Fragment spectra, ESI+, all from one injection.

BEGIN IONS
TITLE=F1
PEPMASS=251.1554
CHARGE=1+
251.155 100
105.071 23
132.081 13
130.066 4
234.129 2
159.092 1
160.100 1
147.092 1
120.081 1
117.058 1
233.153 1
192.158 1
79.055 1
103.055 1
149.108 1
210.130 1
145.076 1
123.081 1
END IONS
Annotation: The ion is C17H19N2+. Retention 260 s.
Candidates for C17H18N2 [M+H]+, with the chance of each: 0.09 N,N'-bis(2,6-dimethylphenyl)methanediimine, Cc1cccc(C)c1N=C=Nc1c(C)cccc1C; 0.05 N,N'-bis(2,3-dimethylphenyl)methanediimine, Cc1cccc(N=C=Nc2cccc(C)c2C)c1C; 0.04 N,N'-bis(2,4-dimethylphenyl)methanediimine, Cc1ccc(N=C=Nc2ccc(C)cc2C)c(C)c1; 0.04 Cc1cccc(C)c1N=C=NCCc1ccccc1 (in silico); 0.78 not listed
Assigned peaks: 105.071 C8H9+; 130.066 C9H8N+; 132.081 C9H10N+; 147.092 C9H11N2+; 159.092 C10H11N2+ loss of C7H8; 234.129 C17H16N+ loss of NH3; 251.155 C17H19N2+ (precursor)

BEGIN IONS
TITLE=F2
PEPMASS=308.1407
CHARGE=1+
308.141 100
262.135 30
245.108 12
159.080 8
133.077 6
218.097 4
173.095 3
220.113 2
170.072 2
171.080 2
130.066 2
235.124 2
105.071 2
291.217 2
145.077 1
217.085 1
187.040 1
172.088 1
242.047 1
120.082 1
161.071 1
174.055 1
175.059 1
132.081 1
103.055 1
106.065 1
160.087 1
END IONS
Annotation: C18H18N3O2+; most likely C18H17N3O2 as [M+H]+. No structure assigned. Retention 262 s.
Assigned peaks: 105.071 C8H9+; 130.066 C9H8N+; 133.077 C8H9N2+; 145.077 C9H9N2+; 159.080 C9H9N3+•; 170.072 C10H8N3+; 218.097 C16H12N+ loss of C2H6N2O2; 220.113 C16H14N+ loss of C2H4N2O2; 235.124 C16H15N2+ loss of C2H3NO2; 245.108 C17H13N2+ loss of CH5NO2; 262.135 C17H16N3+ loss of CH2O2; 308.141 C18H18N3O2+ (precursor)

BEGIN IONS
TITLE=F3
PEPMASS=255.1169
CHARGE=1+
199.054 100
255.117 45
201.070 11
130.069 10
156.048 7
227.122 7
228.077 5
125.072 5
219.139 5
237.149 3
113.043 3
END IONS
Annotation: The ion is C12H19N2O2S+. Retention 263 s.
Assigned peaks: 125.072 C6H9N2O+; 130.069 C6H12NS+; 156.048 C7H10NOS+ loss of C5H9NO; 199.054 C8H11N2O2S+ loss of C4H8; 201.070 C8H13N2O2S+ loss of C4H6; 227.122 C11H19N2OS+ loss of CO; 255.117 C12H19N2O2S+ (precursor)

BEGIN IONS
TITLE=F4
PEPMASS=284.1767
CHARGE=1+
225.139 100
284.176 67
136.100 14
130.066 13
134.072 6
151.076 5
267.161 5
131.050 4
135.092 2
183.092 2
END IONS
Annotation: Best ion formula, uncertain: C17H22N3O+. Retention 264 s.
Assigned peaks: 130.066 C9H8N+; 131.050 C9H7O+; 134.072 C7H8N3+; 136.100 C8H12N2+•; 225.139 C15H17N2+ loss of C2H5NO; 284.176 C17H22N3O+ (precursor)

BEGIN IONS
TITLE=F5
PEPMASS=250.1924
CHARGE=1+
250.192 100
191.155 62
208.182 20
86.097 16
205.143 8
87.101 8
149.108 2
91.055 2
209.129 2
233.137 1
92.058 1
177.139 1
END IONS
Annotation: C14H24N3O+; most likely C14H23N3O as [M+H]+. No structure assigned. Retention 265 s.
Candidates for C14H23N3O [M+H]+, with the chance of each: 0.15 CC(=O)NCCCCCc1nc(C)c(C)nc1C (in silico); 0.85 not listed
Assigned peaks: 86.097 C5H12N+; 191.155 C12H19N2+ loss of C2H5NO; 208.182 C12H22N3+ loss of C2H2O; 250.192 C14H24N3O+ (precursor)

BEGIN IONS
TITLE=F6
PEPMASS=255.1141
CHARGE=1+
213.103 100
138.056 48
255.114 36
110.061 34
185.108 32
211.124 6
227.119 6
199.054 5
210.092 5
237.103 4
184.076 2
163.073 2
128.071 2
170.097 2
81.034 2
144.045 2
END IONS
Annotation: The ion is C15H15N2O2+. Retention 266 s.
Candidates for C15H14N2O2 [M+H]+, with the chance of each: 0.25 3-[2-(1H-indol-3-yl)-2-oxoethylidene]piperidin-2-one, O=C1NCCCC1=CC(=O)c1c[nH]c2ccccc12; 0.75 not listed
Assigned peaks: 110.061 C6H8NO+; 138.056 C7H8NO2+; 185.108 C12H13N2+ loss of C3H2O2; 210.092 C14H12NO+ loss of CH3NO; 211.124 C14H15N2+ loss of CO2; 213.103 C13H13N2O+ loss of C2H2O; 227.119 C14H15N2O+ loss of CO; 237.103 C15H13N2O+ loss of H2O; 255.114 C15H15N2O2+ (precursor)

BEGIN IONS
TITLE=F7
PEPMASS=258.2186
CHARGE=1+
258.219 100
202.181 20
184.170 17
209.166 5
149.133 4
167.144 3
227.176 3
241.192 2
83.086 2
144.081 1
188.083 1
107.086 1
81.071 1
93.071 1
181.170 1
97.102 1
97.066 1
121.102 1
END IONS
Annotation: Ion C13H28N3O2+; neutral C13H27N3O2, RDBE 2; structure open. Retention 267 s.
Assigned peaks: 83.086 C6H11+; 149.133 C11H17+; 167.144 C11H19O+ loss of C2H9N3O; 184.170 C11H22NO+ loss of C2H6N2O; 202.181 C11H24NO2+ loss of C2H4N2; 209.166 C12H21N2O+ loss of CH7NO; 227.176 C12H23N2O2+ loss of CH5N; 241.192 C13H25N2O2+ loss of NH3; 258.219 C13H28N3O2+ (precursor)

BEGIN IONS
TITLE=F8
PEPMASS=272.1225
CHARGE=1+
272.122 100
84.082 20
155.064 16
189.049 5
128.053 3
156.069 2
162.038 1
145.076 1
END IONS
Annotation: C15H18N3S+; most likely C15H17N3S as [M+H]+. No structure assigned. Retention 267 s.
Assigned peaks: 84.082 C5H10N+; 128.053 C6H10NS+; 155.064 C7H11N2S+; 189.049 C10H9N2S+ loss of C5H9N; 272.122 C15H18N3S+ (precursor)

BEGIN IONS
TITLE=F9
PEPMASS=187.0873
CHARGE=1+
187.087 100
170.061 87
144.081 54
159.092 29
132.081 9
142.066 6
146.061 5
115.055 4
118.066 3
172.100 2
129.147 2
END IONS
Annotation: C11H11N2O+; most likely C11H10N2O as [M+H]+. No structure assigned. Retention 269 s.
Candidates for C11H10N2O [M+H]+, with the chance of each: 0.23 3,9-dihydro-2H-pyrido[3,4-b]indol-1-ol, OC1=c2[nH]c3ccccc3c2=CCN1; 0.03 1,2,4,9-tetrahydropyrido[3,4-b]indol-3-one, O=C1Cc2c([nH]c3ccccc23)CN1; 0.74 not listed
Assigned peaks: 115.055 C9H7+ loss of C2H4N2O; 132.081 C9H10N+ loss of C2HNO; 142.066 C10H8N+ loss of CH3NO; 144.081 C10H10N+ loss of HNCO; 146.061 C9H8NO+ loss of C2H3N; 159.092 C10H11N2+ loss of CO; 170.061 C11H8NO+ loss of NH3; 187.087 C11H11N2O+ (precursor)

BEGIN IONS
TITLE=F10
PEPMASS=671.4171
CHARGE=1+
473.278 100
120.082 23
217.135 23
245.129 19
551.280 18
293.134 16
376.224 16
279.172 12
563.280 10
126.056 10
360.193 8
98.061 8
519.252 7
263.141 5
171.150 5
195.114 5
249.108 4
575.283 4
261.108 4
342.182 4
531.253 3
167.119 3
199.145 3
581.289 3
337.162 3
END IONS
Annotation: C35H55N6O7+; most likely C35H54N6O7 as [M+H]+. No structure assigned. Likely class: Polypeptides. Retention 270 s.
Candidates for C35H54N6O7 [M+H]+, with the chance of each: 0.47 CC(C)CC(NC(=O)C(Cc1ccccc1)NC(=O)C1CCCN1C(=O)C1CCCN1C(=O)C(NC(=O)C(N)C(C)C)C(C)C)C(=O)O; 0.03 CCC(C)C(NC(=O)C(Cc1ccccc1)NC(=O)C1CCCN1C(=O)C1CCCN1C(=O)C(NC(=O)C(N)C(C)C)C(C)C)C(=O)O (in silico); 0.50 not listed
Assigned peaks: 98.061 C5H8NO+; 120.082 C8H10N+; 126.056 C6H8NO2+; 171.150 C9H19N2O+; 195.114 C10H15N2O2+; 217.135 C13H17N2O+; 245.129 C14H17N2O2+; 263.141 C14H19N2O3+; 279.172 C15H23N2O3+; 293.134 C23H17+; 360.193 C19H26N3O4+; 376.224 C20H30N3O4+; 473.278 C25H37N4O5+

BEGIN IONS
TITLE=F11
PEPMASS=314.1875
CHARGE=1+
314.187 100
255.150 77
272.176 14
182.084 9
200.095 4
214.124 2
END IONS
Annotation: C18H24N3O2+; most likely C18H23N3O2 as [M+H]+. No structure assigned. Retention 270 s.
Assigned peaks: 182.084 C12H10N2+•; 255.150 C16H19N2O+ loss of C2H5NO; 272.176 C16H22N3O+ loss of C2H2O; 314.187 C18H24N3O2+ (precursor)

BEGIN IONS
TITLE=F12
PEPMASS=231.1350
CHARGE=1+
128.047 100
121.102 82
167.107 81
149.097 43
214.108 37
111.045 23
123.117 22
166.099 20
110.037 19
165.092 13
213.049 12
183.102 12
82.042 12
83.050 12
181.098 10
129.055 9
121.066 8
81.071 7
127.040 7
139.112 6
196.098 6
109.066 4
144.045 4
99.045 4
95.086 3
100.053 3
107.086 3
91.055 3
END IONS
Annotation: C10H19N2O4+; most likely C10H15NO4 as [M+NH4]+. No structure assigned. Retention 270 s.
Assigned peaks: 81.071 C6H9+; 83.050 C5H7O+; 109.066 C7H9O+; 110.037 C6H6O2+•; 111.045 C6H7O2+; 121.066 C8H9O+; 121.102 C9H13+; 123.117 C9H15+; 127.040 C6H7O3+; 129.055 C6H9O3+; 139.112 C9H15O+ loss of CH4N2O3; 181.098 C9H13N2O2+ loss of CH6O2; 196.098 C10H14NO3+ loss of H2O + NH3; 214.108 C10H16NO4+ loss of NH3

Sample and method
The study covers: Epicoccum, Bacillus
Acquired on: Q Exactive
Preparation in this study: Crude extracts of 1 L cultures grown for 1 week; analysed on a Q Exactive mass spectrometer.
Material: crude extract of culture
Time: 1 week
Dataset: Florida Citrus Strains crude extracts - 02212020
